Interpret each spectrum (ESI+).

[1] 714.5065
86.099 2
184.074 100
339.289 2
542.487 14
543.488 2
575.506 8 C37H67O4+
652.484 2
655.426 2
666.482 10
667.487 3
Result: The ion is C39H73NO8P+. (p = 0.94). Retention time: 9.1 min.

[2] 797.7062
184.073 6
296.294 100
297.296 21
298.304 2
399.358 29 C23H47N2O3+
400.362 7
421.337 2
496.337 2
Result: The ion is C46H93N4O6+. Class: Carboxylic acids and derivatives. (p = 0.93). Retention time: 6.7 min.
Structure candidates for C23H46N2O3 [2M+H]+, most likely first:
  pendecamaine, CCCCCCCCCCCCCCCC(=O)NCCC[N+](C)(C)CC(=O)[O-]: 30%
  other: 70%

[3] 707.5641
126.053 3
240.229 4
262.212 11
263.215 2
307.274 6 C17H36N2NaO+
308.274 3
365.276 100 C16H37N4O5+
366.279 18
533.418 3
707.574 3 C38H76N4NaO6+ precursor
Result: The ion is C38H76N4NaO6+. Class: Carboxylic acids and derivatives. (p = 0.98). Retention time: 5.4 min.

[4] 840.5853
146.980 4
184.074 100
185.075 10
186.056 4
186.077 4
203.103 4
251.144 5 C18H19O+
339.135 4 C15H25NaO5P+
339.287 5 C19H40NaO3+
478.322 6
558.454 5
621.474 5
635.531 4
655.523 4
655.568 5
657.514 11
657.597 5
711.561 3
753.614 4
778.550 4 C46H78NNaO5P+ (C2H6O2 lost)
779.632 4
781.507 13
782.504 8
783.526 14
836.631 7
837.603 7
837.685 7
840.581 12
Result: The ion is C48H84NNaO7P+. Class: Glycerophospholipids. Another ion of the same compound would help confirm this. (p = 0.92). Retention time: 10.8 min.

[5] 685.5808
240.231 100
241.234 15
343.294 15
365.276 4 C16H37N4O5+
Result: The ion is C38H77N4O6+. (p = 0.97). Retention time: 5.3 min.
Structure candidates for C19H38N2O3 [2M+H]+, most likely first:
  Lauramidopropyl betaine, CCCCCCCCCCCC(=O)NCCC[N+](C)(C)CC(=O)[O-]: 30%
  other: 70%

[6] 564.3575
87.045 2
89.061 44 C4H9O2+
133.086 100 C6H13O3+
134.090 7
175.095 4
177.112 26 C8H17O4+
178.114 3
221.139 9 C10H21O5+
265.162 2
283.175 2
327.195 2
353.215 4
371.223 2
503.306 4 C22H47O12+ (C2H7NO lost)
547.332 19 C24H51O13+ (NH3 lost)
548.332 6 C23H50NO13+ (CH4 lost)
564.355 4 C24H54NO13+ precursor
Result: dodecaethylene glycol, OCCOCCOCCOCCOCCOCCOCCOCCOCCOCCOCCOCCO or a close isomer (C24H50O13, [M+NH4]+). Class: Organooxygen compounds. (p = 0.92). Retention time: 3.3 min.
Structure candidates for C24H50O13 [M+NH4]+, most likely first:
  dodecaethylene glycol, OCCOCCOCCOCCOCCOCCOCCOCCOCCOCCOCCOCCO: 47%
  other: 53%

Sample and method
Organism or sample type: Homo sapiens
Acquired on: maXis
Sample: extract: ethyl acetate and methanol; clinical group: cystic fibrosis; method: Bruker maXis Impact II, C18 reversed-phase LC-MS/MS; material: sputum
Study: Longitudinal CF Sputum Samples
Repository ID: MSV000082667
